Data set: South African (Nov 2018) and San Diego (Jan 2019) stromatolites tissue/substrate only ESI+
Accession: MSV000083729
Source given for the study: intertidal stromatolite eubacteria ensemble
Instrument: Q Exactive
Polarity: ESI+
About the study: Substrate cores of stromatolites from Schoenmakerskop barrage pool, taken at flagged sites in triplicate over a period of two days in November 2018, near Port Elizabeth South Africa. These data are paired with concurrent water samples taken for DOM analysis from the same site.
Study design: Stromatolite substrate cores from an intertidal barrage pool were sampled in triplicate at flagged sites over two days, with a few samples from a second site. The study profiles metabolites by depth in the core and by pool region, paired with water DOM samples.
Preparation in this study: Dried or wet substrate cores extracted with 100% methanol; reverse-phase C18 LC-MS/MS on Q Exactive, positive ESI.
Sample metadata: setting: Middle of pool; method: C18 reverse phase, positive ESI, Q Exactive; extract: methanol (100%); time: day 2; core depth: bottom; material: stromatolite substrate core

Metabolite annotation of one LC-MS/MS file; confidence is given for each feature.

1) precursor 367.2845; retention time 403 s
msms = [(349.274, 610, "C22H37O3+ (loss of H2O)"), (335.258, 234, "C21H35O3+ (loss of CH4O)"), (317.248, 999, "C21H33O2+ (loss of CH6O2)"), (299.196, 65), (289.252, 204, "C20H33O+ (loss of C2H6O3)"), (209.190, 150, "C14H25O+"), (177.128, 81, "C12H17O+"), (165.127, 588, "C11H17O+"), (147.117, 67, "C11H15+"), (133.101, 76, "C10H13+"), (119.085, 87, "C9H11+"), (109.101, 66, "C8H13+"), (109.065, 100, "C7H9O+"), (107.086, 66, "C8H11+"), (105.070, 94, "C8H9+"), (99.080, 161, "C6H11O+"), (95.086, 114, "C7H11+"), (81.070, 155, "C6H9+")]
ID: Composition C22H39O4+; not identified further. Estimated probability 0.99.

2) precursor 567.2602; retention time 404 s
msms = [(567.260, 999, "C33H35N4O5+ (precursor)"), (549.249, 258, "C33H33N4O4+ (loss of H2O)"), (539.264, 85, "C32H35N4O4+ (loss of CO)"), (538.255, 74), (523.272, 260, "C32H35N4O3+ (loss of CO2)"), (521.256, 45, "C32H33N4O3+ (loss of CH2O2)"), (503.242, 21), (495.275, 72, "C31H35N4O2+ (loss of C2O3)"), (494.267, 16), (493.258, 26), (477.263, 46), (476.221, 46), (465.229, 43, "C29H29N4O2+"), (450.241, 36), (435.217, 60), (421.201, 20, "C26H29O5+"), (407.220, 16), (119.086, 22, "C9H11+")]
ID: Ion C33H35N4O5+, likely [M+H]+ of C33H34N4O5; structure open. Class: Tetrapyrroles and derivatives. Estimated probability 0.96.
Candidates for C33H34N4O5 [M+H]+, with the chance of each: C=Cc1c2[nH]c(c1C)C=C1NC(=C3c4[nH]c(c(C)c4C(=O)C3C(=O)O)C=c3[nH]c(c(C)c3C)=C2)C(CCC(=O)O)C1C 0.08; C=CC1=c2cc(C)c([nH]2)=Cc2[nH]c(c(CCC(=O)O)c2C)C=c2[nH]c(c(C)c2CCC(=O)O)=C(C=O)c2cc(C)c1[nH]2 0.04; not listed 0.88

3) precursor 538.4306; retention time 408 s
msms = [(510.298, 404), (495.270, 42), (438.275, 79), (437.272, 42), (359.352, 264, "C22H47O3+"), (255.902, 40), (184.073, 61), (104.107, 332), (99.118, 37), (97.102, 37), (93.055, 999, "C3H9O3+"), (85.101, 262, "C6H13+"), (84.941, 43), (75.044, 554, "C3H7O2+")]
ID: Composition C28H60NO8+; not identified further. Class: Glycerolipids. Estimated probability 0.98.

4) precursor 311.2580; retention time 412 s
msms = [(279.232, 999, "C18H31O2+ (loss of CH4O)"), (270.279, 161), (261.222, 125, "C18H29O+ (loss of CH6O2)"), (251.237, 197), (149.133, 173, "C11H17+"), (135.117, 233, "C10H15+"), (125.096, 382, "C8H13O+"), (123.117, 234, "C9H15+"), (121.101, 245, "C9H13+"), (111.081, 229, "C7H11O+"), (109.101, 445, "C8H13+"), (107.086, 152, "C8H11+"), (97.101, 205, "C7H13+"), (95.086, 762, "C7H11+"), (93.070, 163, "C7H9+"), (83.086, 271, "C6H11+"), (83.049, 152, "C5H7O+"), (81.070, 763, "C6H9+")]
ID: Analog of FA 16:1 methyl ester; mass difference +42.0106, +C2H2O. That gives C19H34O3 ([M+H]+). The scaffold is a hypothesis.

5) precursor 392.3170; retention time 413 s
msms = [(392.316, 522, "C24H42NO3+ (precursor)"), (374.307, 31), (308.259, 942, "C19H34NO2+ (loss of C5H8O)"), (306.242, 30), (290.248, 999, "C19H32NO+"), (220.170, 91, "C14H22NO+"), (164.144, 76, "C11H18N+"), (152.144, 43, "C10H18N+"), (108.081, 33), (94.065, 20), (85.065, 138, "C5H9O+")]
ID: Ion C24H42NO3+, likely [M+H]+ of C24H41NO3; structure open. Estimated probability 0.91.

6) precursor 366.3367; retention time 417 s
msms = [(366.337, 999, "C23H44NO2+ (precursor)"), (348.326, 981, "C23H42NO+ (loss of H2O)"), (320.331, 519, "C22H42N+ (loss of CH2O2)"), (320.295, 104, "C21H38NO+ (loss of C2H6O)"), (219.184, 58), (152.107, 218, "C9H14NO+"), (124.076, 94, "C7H10NO+"), (110.097, 61, "C7H12N+"), (103.100, 43), (97.101, 40, "C7H13+"), (95.086, 41, "C7H11+")]
ID: Composition C23H44NO2+; not identified further. Estimated probability 0.98.

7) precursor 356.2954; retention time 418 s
msms = [(356.295, 307, "C24H38NO+ (precursor)"), (310.785, 33), (290.266, 28), (289.946, 29), (232.168, 45), (217.197, 42), (148.076, 54, "C9H10NO+"), (140.905, 31), (122.096, 688, "C8H12N+"), (121.101, 29), (109.101, 60, "C8H13+"), (105.070, 999, "C8H9+"), (103.055, 35), (97.101, 37), (95.086, 128, "C7H11+"), (85.065, 29), (81.070, 68, "C6H9+"), (79.054, 34)]
ID: Ion C24H38NO+, likely [M+H]+ of C24H37NO; structure open. Class: Fatty Acyls. Estimated probability 0.96.

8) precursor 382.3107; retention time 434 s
msms = [(382.310, 27, "C26H40NO+ (precursor)"), (260.202, 33), (177.164, 20), (148.076, 44, "C9H10NO+"), (137.133, 24), (123.117, 38), (122.097, 598, "C8H12N+"), (121.101, 61, "C9H13+"), (120.081, 65, "C8H10N+"), (109.101, 53, "C8H13+"), (107.086, 30), (105.070, 999, "C8H9+"), (95.086, 114, "C7H11+"), (93.070, 29), (81.070, 110, "C6H9+"), (79.055, 41, "C6H7+")]
ID: Ion C26H40NO+, likely [M+H]+ of C26H39NO; structure open. Class: Fatty Acyls. Estimated probability 0.95.

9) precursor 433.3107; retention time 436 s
msms = [(197.133, 300, "C15H17+"), (161.096, 279, "C11H13O+"), (159.117, 496, "C12H15+"), (157.101, 572, "C12H13+"), (147.117, 267, "C11H15+"), (145.101, 999, "C11H13+"), (143.086, 324, "C11H11+"), (133.101, 741, "C10H13+"), (131.086, 737, "C10H11+"), (121.101, 719, "C9H13+"), (119.086, 968, "C9H11+"), (109.101, 442, "C8H13+"), (107.086, 754, "C8H11+"), (105.070, 828, "C8H9+"), (95.086, 663, "C7H11+"), (93.070, 638, "C7H9+"), (91.054, 299, "C7H7+"), (81.070, 359, "C6H9+")]
ID: Composition C30H41O2+; not identified further. Estimated probability 0.99.

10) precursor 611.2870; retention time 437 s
msms = [(611.287, 728, "C35H39N4O6+ (precursor)"), (593.275, 116, "C35H37N4O5+ (loss of H2O)"), (579.259, 24), (567.297, 999, "C34H39N4O4+ (loss of CO2)"), (538.257, 29), (535.271, 176, "C33H35N4O3+ (loss of C2H4O3)"), (508.284, 29), (503.245, 191), (491.206, 40), (479.242, 21), (465.229, 105, "C29H29N4O2+"), (451.212, 54), (421.239, 64), (420.232, 23)]
ID: Ion C35H39N4O6+, likely [M+H]+ of C35H38N4O6; structure open. Class: Tetrapyrroles and derivatives. Estimated probability 0.98.
Candidates for C35H38N4O6 [M+H]+, with the chance of each: CCC1c2cc3[nH]c4c(c3C)C(=O)C(C(=O)O)c4c3nc(cc4[nH]c(cc(n2)C1C)c(C(C)=O)c4C)C(C)C3CCC(=O)OC 0.19; CCC1c2cc3[nH]c4c(c3C)C(=O)C(C(=O)OC)c4c3nc(cc4[nH]c(cc(n2)C1C)c(C(C)=O)c4C)C(C)C3CCC(=O)O 0.04; not listed 0.77

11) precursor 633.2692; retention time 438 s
msms = [(633.264, 201, "C35H38N4NaO6+ (precursor)"), (601.243, 772, "C34H34N4NaO5+ (loss of CH4O)"), (589.280, 495, "C34H38N4NaO4+ (loss of CO2)"), (557.249, 238), (527.193, 70), (525.229, 172), (503.242, 999), (471.217, 119), (451.542, 50), (376.459, 52), (180.048, 53), (164.011, 51)]
ID: Ion C35H38N4NaO6+, likely [M+Na]+ of C35H38N4O6; structure open. Class: Tetrapyrroles and derivatives. This ion alone may not settle the call. Estimated probability 0.91.

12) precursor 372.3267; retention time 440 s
msms = [(372.327, 195, "C25H42NO+ (precursor)"), (201.164, 94, "C15H21+"), (161.133, 105, "C12H17+"), (147.117, 145, "C11H15+"), (145.101, 116, "C11H13+"), (135.117, 95, "C10H15+"), (133.101, 200, "C10H13+"), (131.086, 186, "C10H11+"), (121.101, 130, "C9H13+"), (119.086, 197, "C9H11+"), (107.086, 135, "C8H11+"), (105.070, 199, "C8H9+"), (95.086, 175, "C7H11+"), (93.070, 243, "C7H9+"), (91.054, 190, "C7H7+"), (88.112, 999, "C5H14N+"), (81.070, 160, "C6H9+"), (79.054, 156, "C6H7+")]
ID: Composition C25H42NO+; not identified further. Class: Fatty Acyls. Estimated probability 1.00.
Candidates, with the chance of each: amylamine-C20:5, CCC=CCC=CCC=CCC=CCC=CCCCC(=O)NCCCCC as [M+H]+ 0.07; CCCCCNC(=O)CCCC=CCC=CCC=CC=CC(O)CCCCC as [M+H-H2O]+ (in silico) 0.06; not listed 0.87

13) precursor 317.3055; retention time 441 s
msms = [(111.116, 20), (99.117, 24), (97.101, 49, "C7H13+"), (93.055, 887, "C3H9O3+"), (85.101, 482, "C6H13+"), (83.086, 25), (75.044, 999, "C3H7O2+")]
ID: [M+H]+ of MG O-16:0, C19H40O3. Estimated probability 0.95.

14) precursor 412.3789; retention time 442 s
msms = [(412.378, 228, "C25H50NO3+ (precursor)"), (394.370, 289, "C25H48NO2+ (loss of H2O)"), (371.254, 95), (279.269, 999, "C19H35O+"), (247.242, 68), (149.132, 64, "C11H17+"), (135.117, 95, "C10H15+"), (123.117, 85, "C9H15+"), (121.101, 113, "C9H13+"), (109.101, 146, "C8H13+"), (107.085, 126, "C8H11+"), (97.102, 79, "C7H13+"), (97.065, 65, "C6H9O+"), (95.086, 161, "C7H11+"), (93.070, 94, "C7H9+"), (88.112, 864, "C5H14N+"), (83.086, 137, "C6H11+"), (81.070, 109, "C6H9+")]
ID: Composition C25H50NO3+; not identified further. Estimated probability 0.99.

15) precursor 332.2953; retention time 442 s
msms = [(332.295, 697, "C22H38NO+ (precursor)"), (122.097, 728, "C8H12N+"), (105.070, 999, "C8H9+"), (95.086, 39)]
ID: Ion C22H38NO+, likely [M+H]+ of C22H37NO; structure open. Class: Fatty Acyls. Estimated probability 0.99.
Candidates for C22H37NO [M+H]+, with the chance of each: phenylethylamide 331, CCCCCCCCCCCCCC(=O)NCCc1ccccc1 0.30; not listed 0.70

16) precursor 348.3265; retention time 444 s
msms = [(348.326, 146, "C23H42NO+ (precursor)"), (226.217, 51, "C14H28NO+"), (212.201, 46, "C13H26NO+"), (198.185, 46, "C12H24NO+"), (184.170, 52, "C11H22NO+"), (170.154, 56, "C10H20NO+"), (156.139, 60, "C9H18NO+"), (135.117, 38), (123.117, 77, "C9H15+"), (121.102, 45, "C9H13+"), (109.101, 144, "C8H13+"), (107.086, 45, "C8H11+"), (95.086, 254, "C7H11+"), (93.070, 63, "C7H9+"), (88.112, 999, "C5H14N+"), (86.097, 60, "C5H12N+"), (83.086, 44, "C6H11+"), (81.070, 249, "C6H9+")]
ID: Composition C23H42NO+; not identified further. Class: Fatty Acyls. Estimated probability 1.00.

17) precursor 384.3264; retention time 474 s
msms = [(384.326, 271, "C26H42NO+ (precursor)"), (338.345, 23), (204.139, 21), (148.076, 47, "C9H10NO+"), (123.117, 25), (122.097, 635, "C8H12N+"), (120.081, 32), (109.101, 44, "C8H13+"), (105.070, 999, "C8H9+"), (97.101, 31), (95.086, 72, "C7H11+"), (83.086, 41, "C6H11+"), (81.070, 79, "C6H9+"), (79.054, 26)]
ID: Ion C26H42NO+, likely [M+H]+ of C26H41NO; structure open. Class: Fatty Acyls. Estimated probability 0.75.

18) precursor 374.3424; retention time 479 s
msms = [(374.342, 154, "C25H44NO+ (precursor)"), (245.227, 122, "C18H29+"), (203.180, 92, "C15H23+"), (170.154, 87, "C10H20NO+"), (156.139, 96, "C9H18NO+"), (147.117, 85, "C11H15+"), (135.117, 108, "C10H15+"), (133.101, 129, "C10H13+"), (121.101, 147, "C9H13+"), (119.086, 142, "C9H11+"), (107.086, 122, "C8H11+"), (105.070, 90, "C8H9+"), (95.086, 136, "C7H11+"), (93.070, 178, "C7H9+"), (91.055, 116, "C7H7+"), (88.112, 999, "C5H14N+"), (81.070, 183, "C6H9+"), (79.055, 124, "C6H7+")]
ID: Ion C25H44NO+, likely [M+H]+ of C25H43NO; structure open. Class: Fatty Acyls. Estimated probability 0.95.
Candidates for C25H43NO [M+H]+, with the chance of each: CCCCC=CCC=CCC=CCC=CCCCCC(=O)NCCCCC (in silico) 0.17; not listed 0.83

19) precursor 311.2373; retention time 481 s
msms = [(189.164, 253, "C14H21+"), (159.117, 733, "C12H15+"), (157.101, 350, "C12H13+"), (147.117, 262, "C11H15+"), (145.101, 522, "C11H13+"), (135.117, 247, "C10H15+"), (133.101, 527, "C10H13+"), (123.081, 347, "C8H11O+"), (121.101, 720, "C9H13+"), (119.086, 780, "C9H11+"), (109.101, 498, "C8H13+"), (107.086, 624, "C8H11+"), (105.070, 634, "C8H9+"), (97.065, 378, "C6H9O+"), (95.086, 933, "C7H11+"), (95.049, 662, "C6H7O+"), (93.070, 999, "C7H9+"), (81.070, 376, "C6H9+")]
ID: Composition C22H31O+; not identified further. Estimated probability 0.99.
Candidates, with the chance of each: Desogestrel, C#CC1(O)CCC2C3CCC4=CCCCC4C3C(=C)CC21CC as [M+H]+ 0.07; CC(C=CC=C(C)C1=CC2=C(C)CCCC2(C)CCC1)=CC=O as [M+H]+ 0.07; CC(C=CC=C(C)C1=CC2=C(CCC1)CCCC2(C)C)=CC=O as [M+H]+ 0.06; CC12Cc3cocc3CC1CCC1C2CCC2(C)C1CCC2(C)O as [M+H-H2O]+ 0.04; not listed 0.76

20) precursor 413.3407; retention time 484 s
msms = [(413.341, 527, "C28H45O2+ (precursor)"), (395.375, 63), (395.330, 490, "C28H43O+ (loss of H2O)"), (297.868, 51), (280.273, 96), (249.028, 46), (241.158, 86, "C17H21O+"), (229.160, 52, "C16H21O+"), (227.144, 81, "C16H19O+"), (215.144, 70, "C15H19O+"), (213.127, 80, "C15H17O+"), (191.106, 999, "C12H15O2+"), (187.111, 53, "C13H15O+"), (175.112, 265, "C12H15O+"), (173.096, 703, "C12H13O+"), (97.091, 53), (88.112, 84), (83.086, 75, "C6H11+")]
ID: Ion C28H45O2+, likely [M+H]+ of C28H44O2; structure open. Class: Steroids and steroid derivatives. Estimated probability 0.95.
Candidates for C28H44O2 [M+H]+, with the chance of each: CC(C)C(C)CCC(C)C1CCC2C3=C(CCC21C)C1(C)CCC(O)CC1=CC3=O (in silico) 0.20; not listed 0.80

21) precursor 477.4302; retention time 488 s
msms = [(433.405, 104, "C29H53O2+ (loss of C2H4O)"), (417.373, 999, "C28H49O2+ (loss of C3H8O)"), (415.394, 142, "C29H51O+ (loss of C2H6O2)"), (399.363, 217, "C28H47O+ (loss of C3H10O2)"), (137.096, 97, "C9H13O+"), (133.101, 132, "C10H13+"), (121.101, 133, "C9H13+"), (119.086, 143, "C9H11+"), (109.101, 173, "C8H13+"), (105.070, 96, "C8H9+"), (95.086, 339, "C7H11+"), (95.049, 108, "C6H7O+"), (93.070, 111, "C7H9+"), (91.054, 112, "C7H7+"), (83.086, 101, "C6H11+"), (81.070, 268, "C6H9+"), (81.034, 367, "C5H5O+"), (79.055, 93, "C6H7+")]
ID: Ion C31H57O3+, likely [M+H]+ of C31H56O3; structure open. Estimated probability 0.77.

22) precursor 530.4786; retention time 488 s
msms = [(459.420, 155, "C31H55O2+ (loss of H9NO3)"), (433.404, 95, "C29H53O2+ (loss of C2H11NO3)"), (417.373, 999, "C28H49O2+"), (415.394, 125, "C29H51O+"), (399.362, 156, "C28H47O+"), (389.378, 43), (137.096, 50, "C9H13O+"), (133.101, 65, "C10H13+"), (121.101, 62, "C9H13+"), (119.086, 60, "C9H11+"), (109.101, 90, "C8H13+"), (105.070, 40), (97.101, 48, "C7H13+"), (95.086, 155, "C7H11+"), (91.054, 44, "C7H7+"), (83.086, 52, "C6H11+"), (81.070, 118, "C6H9+"), (81.034, 151, "C5H5O+")]
ID: Ion C31H64NO5+, likely [M+NH4]+ of C31H60O5; structure open. Estimated probability 0.96.

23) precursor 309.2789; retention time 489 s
msms = [(309.279, 638, "C20H37O2+ (precursor)"), (291.269, 124, "C20H35O+ (loss of H2O)"), (263.274, 153, "C19H35+ (loss of CH2O2)"), (165.164, 106, "C12H21+"), (151.148, 191, "C11H19+"), (137.133, 360, "C10H17+"), (137.096, 112, "C9H13O+"), (123.117, 804, "C9H15+"), (121.101, 106, "C9H13+"), (111.117, 243, "C8H15+"), (109.101, 999, "C8H13+"), (109.065, 131, "C7H9O+"), (107.086, 147, "C8H11+"), (97.101, 451, "C7H13+"), (95.086, 892, "C7H11+"), (85.101, 236, "C6H13+"), (83.086, 573, "C6H11+"), (81.070, 692, "C6H9+")]
ID: Composition C20H37O2+; not identified further. Estimated probability 1.00.

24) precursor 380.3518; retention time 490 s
msms = [(380.353, 999, "C24H46NO2+ (precursor)"), (251.201, 186, "C16H27O2+"), (237.185, 176, "C15H25O2+"), (223.169, 118, "C14H23O2+"), (209.154, 124, "C13H21O2+"), (195.139, 174, "C12H19O2+"), (181.122, 144, "C11H17O2+"), (167.107, 208, "C10H15O2+"), (153.091, 98, "C9H13O2+"), (135.117, 162, "C10H15+"), (121.101, 140, "C9H13+"), (111.044, 909, "C6H7O2+"), (109.101, 149, "C8H13+"), (107.086, 105, "C8H11+"), (95.086, 130, "C7H11+"), (93.070, 98, "C7H9+"), (83.086, 114, "C6H11+"), (81.070, 126, "C6H9+")]
ID: Tentative composition C24H46NO2+. Estimated probability 0.70.

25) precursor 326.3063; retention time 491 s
msms = [(309.279, 999, "C20H37O2+ (loss of NH3)"), (291.269, 87, "C20H35O+ (loss of H2O + NH3)"), (263.274, 66, "C19H35+ (loss of CH5NO2)"), (193.195, 34), (179.179, 40, "C13H23+"), (165.164, 41, "C12H21+"), (151.148, 76, "C11H19+"), (137.133, 152, "C10H17+"), (123.117, 227, "C9H15+"), (121.102, 36), (111.117, 65, "C8H15+"), (109.101, 237, "C8H13+"), (107.086, 41, "C8H11+"), (97.101, 131, "C7H13+"), (95.086, 222, "C7H11+"), (85.101, 72, "C6H13+"), (83.086, 168, "C6H11+"), (81.070, 130, "C6H9+")]
ID: Ion C20H40NO2+, likely [M+NH4]+ of C20H36O2; structure open. Estimated probability 0.97.

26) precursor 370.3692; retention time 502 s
msms = [(370.368, 111, "C23H48NO2+ (precursor)"), (352.358, 999, "C23H46NO+ (loss of H2O)"), (138.127, 36), (114.092, 45, "C6H12NO+"), (88.112, 320, "C5H14N+")]
ID: Composition C23H48NO2+; not identified further. Estimated probability 0.95.

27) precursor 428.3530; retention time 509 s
msms = [(428.353, 982, "C28H46NO2+ (precursor)"), (410.342, 175, "C28H44NO+ (loss of H2O)"), (251.201, 121, "C16H27O2+"), (237.185, 155, "C15H25O2+"), (223.170, 142, "C14H23O2+"), (195.138, 130, "C12H19O2+"), (181.123, 159, "C11H17O2+"), (167.107, 196, "C10H15O2+"), (135.117, 113, "C10H15+"), (122.097, 574, "C8H12N+"), (121.101, 145, "C9H13+"), (111.044, 999, "C6H7O2+"), (109.101, 119, "C8H13+"), (107.086, 149, "C8H11+"), (105.070, 633, "C8H9+"), (95.086, 161, "C7H11+"), (83.086, 113, "C6H11+"), (81.070, 119, "C6H9+")]
ID: Composition C28H46NO2+; not identified further. Estimated probability 0.99.

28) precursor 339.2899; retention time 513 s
msms = [(251.201, 115, "C16H27O2+ (loss of C5H12O)"), (237.185, 146, "C15H25O2+"), (209.154, 107, "C13H21O2+"), (195.137, 129, "C12H19O2+"), (181.122, 170, "C11H17O2+"), (177.127, 96, "C12H17O+"), (167.107, 155, "C10H15O2+"), (149.096, 96, "C10H13O+"), (135.117, 146, "C10H15+"), (121.101, 205, "C9H13+"), (111.044, 999, "C6H7O2+"), (109.101, 153, "C8H13+"), (107.086, 251, "C8H11+"), (97.101, 124, "C7H13+"), (95.086, 176, "C7H11+"), (93.070, 113, "C7H9+"), (83.086, 192, "C6H11+"), (81.070, 167, "C6H9+")]
ID: Ion C21H39O3+, likely [M+H]+ of C21H38O3; structure open. Estimated probability 0.97.
Candidates for C21H38O3 [M+H]+, with the chance of each: CC1C=C(CCCCCCCCCCCCCCCCO)C(=O)O1 (in silico) 0.07; 4-[(15S)-15-hydroxyhexadecyl]-3-methyl-2H-furan-5-one, CC1=C(CCCCCCCCCCCCCCC(C)O)C(=O)OC1 0.07; 3-[(15S)-15-hydroxyhexadecyl]-4-methyl-2H-furan-5-one, CC1=C(CCCCCCCCCCCCCCC(C)O)COC1=O 0.04; 3-[(2R)-2-hydroxy-14-methylhexadecyl]-2H-furan-5-one, CCC(C)CCCCCCCCCCCC(O)CC1=CC(=O)OC1 0.03; not listed 0.79

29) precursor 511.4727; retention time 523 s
msms = [(461.436, 129, "C31H57O2+ (loss of CH6O2)"), (443.425, 267, "C31H55O+ (loss of CH8O3)"), (425.413, 129, "C31H53+ (loss of CH10O4)"), (401.377, 203), (149.133, 105, "C11H17+"), (137.132, 113, "C10H17+"), (135.117, 265, "C10H15+"), (123.117, 300, "C9H15+"), (121.101, 306, "C9H13+"), (111.117, 118, "C8H15+"), (109.101, 686, "C8H13+"), (107.086, 111, "C8H11+"), (97.101, 303, "C7H13+"), (95.086, 999, "C7H11+"), (93.070, 131, "C7H9+"), (83.086, 269, "C6H11+"), (81.070, 823, "C6H9+"), (79.055, 119, "C6H7+")]
ID: Composition C32H63O4+; not identified further. Estimated probability 0.99.
